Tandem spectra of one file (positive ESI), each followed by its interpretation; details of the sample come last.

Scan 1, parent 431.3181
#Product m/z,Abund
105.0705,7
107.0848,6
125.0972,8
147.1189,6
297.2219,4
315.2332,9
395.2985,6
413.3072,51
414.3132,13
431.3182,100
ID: The ion is C27H43O4+. Estimated probability 0.97. Retention 2.9 min.
Chance of each structure for C27H42O4 [M+H]+: CC1=C(CCC(C)CO)OC2CC3C4CCC5CC(O)CCC5(C)C4CC(=O)C3(C)C12, p=0.05; CC1=C(CCC(C)CO)OC2CC3C4CC(=O)C5CC(O)CCC5(C)C4CCC3(C)C12, p=0.04; CC1=C(CCC(C)CO)OC2CC3C4CCC5CC(O)CCC5(C)C4C(=O)CC3(C)C12, p=0.04; Hecogenin, CC1CCC2(OC1)OC1CC3C4CCC5CC(O)CCC5(C)C4CC(=O)C3(C)C1C2C, p=0.03; not listed, p=0.84
Peak assignments: m/z 105.0705 C8H9+; m/z 107.0848 C8H11+; m/z 125.0972 C8H13O+; m/z 297.2219 C21H29O+ loss of C6H14O3; m/z 315.2332 C21H31O2+ loss of C6H12O2; m/z 395.2985 C27H39O2+ loss of 2 H2O; m/z 413.3072 C27H41O3+ loss of H2O; m/z 431.3182 C27H43O4+ (precursor)

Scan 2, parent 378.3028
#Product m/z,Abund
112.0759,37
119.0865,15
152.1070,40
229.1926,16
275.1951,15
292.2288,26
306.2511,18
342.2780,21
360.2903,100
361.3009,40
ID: The ion is C23H40NO3+. Estimated probability 0.98. Retention 3.9 min.
Peak assignments: m/z 112.0759 C6H10NO+; m/z 119.0865 C9H11+; m/z 152.1070 C9H14NO+; m/z 229.1926 C17H25+ loss of C6H15NO3; m/z 292.2288 C18H30NO2+ loss of C5H10O; m/z 342.2780 C23H36NO+ loss of 2 H2O; m/z 360.2903 C23H38NO2+ loss of H2O

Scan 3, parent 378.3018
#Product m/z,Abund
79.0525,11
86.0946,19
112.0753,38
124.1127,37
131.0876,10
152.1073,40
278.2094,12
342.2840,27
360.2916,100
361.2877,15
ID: The ion is C23H40NO3+. Estimated probability 0.95. Retention 3.9 min.
Peak assignments: m/z 79.0525 C6H7+; m/z 86.0946 C5H12N+; m/z 112.0753 C6H10NO+; m/z 124.1127 C8H14N+; m/z 152.1073 C9H14NO+; m/z 278.2094 C17H28NO2+ loss of C6H12O; m/z 360.2916 C23H38NO2+ loss of H2O

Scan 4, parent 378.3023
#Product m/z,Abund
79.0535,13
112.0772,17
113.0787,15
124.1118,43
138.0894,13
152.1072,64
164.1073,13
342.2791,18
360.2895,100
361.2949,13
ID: The ion is C23H40NO3+. Estimated probability 0.96. Retention 3.9 min.
Peak assignments: m/z 79.0535 C6H7+; m/z 112.0772 C6H10NO+; m/z 124.1118 C8H14N+; m/z 152.1072 C9H14NO+; m/z 164.1073 C10H14NO+; m/z 342.2791 C23H36NO+ loss of 2 H2O; m/z 360.2895 C23H38NO2+ loss of H2O

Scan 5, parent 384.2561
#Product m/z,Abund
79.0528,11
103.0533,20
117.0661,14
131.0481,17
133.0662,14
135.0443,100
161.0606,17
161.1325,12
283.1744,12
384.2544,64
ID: The ion is C24H34NO3+. Estimated probability 0.98. Retention 4.8 min.
Peak assignments: m/z 79.0528 C6H7+; m/z 103.0533 C8H7+; m/z 131.0481 C9H7O+; m/z 133.0662 C9H9O+; m/z 135.0443 C8H7O2+; m/z 161.0606 C10H9O2+; m/z 161.1325 C12H17+; m/z 384.2544 C24H34NO3+ (precursor)

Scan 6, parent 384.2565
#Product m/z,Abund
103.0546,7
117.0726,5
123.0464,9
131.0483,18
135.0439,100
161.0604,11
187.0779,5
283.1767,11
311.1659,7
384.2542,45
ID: The ion is C24H34NO3+. Likely class: Benzodioxoles. Estimated probability 1.00. Retention 4.9 min.
Peak assignments: m/z 103.0546 C8H7+; m/z 131.0483 C9H7O+; m/z 135.0439 C8H7O2+; m/z 161.0604 C10H9O2+; m/z 311.1659 C20H23O3+ loss of C4H11N; m/z 384.2542 C24H34NO3+ (precursor)

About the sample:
Instrument: Maxis II HD Bruker q-TOF
Preparation in this study: Pooled pure compounds per plate column, analysed by LC-ESI-MS/MS on a Maxis II HD Bruker q-TOF in positive mode with one LC method.
Run details: material: 7-hydroxy-3-[(4-methoxyphenyl)methyl]-2,3-dihydrochromen-4-one; run type: standard
Data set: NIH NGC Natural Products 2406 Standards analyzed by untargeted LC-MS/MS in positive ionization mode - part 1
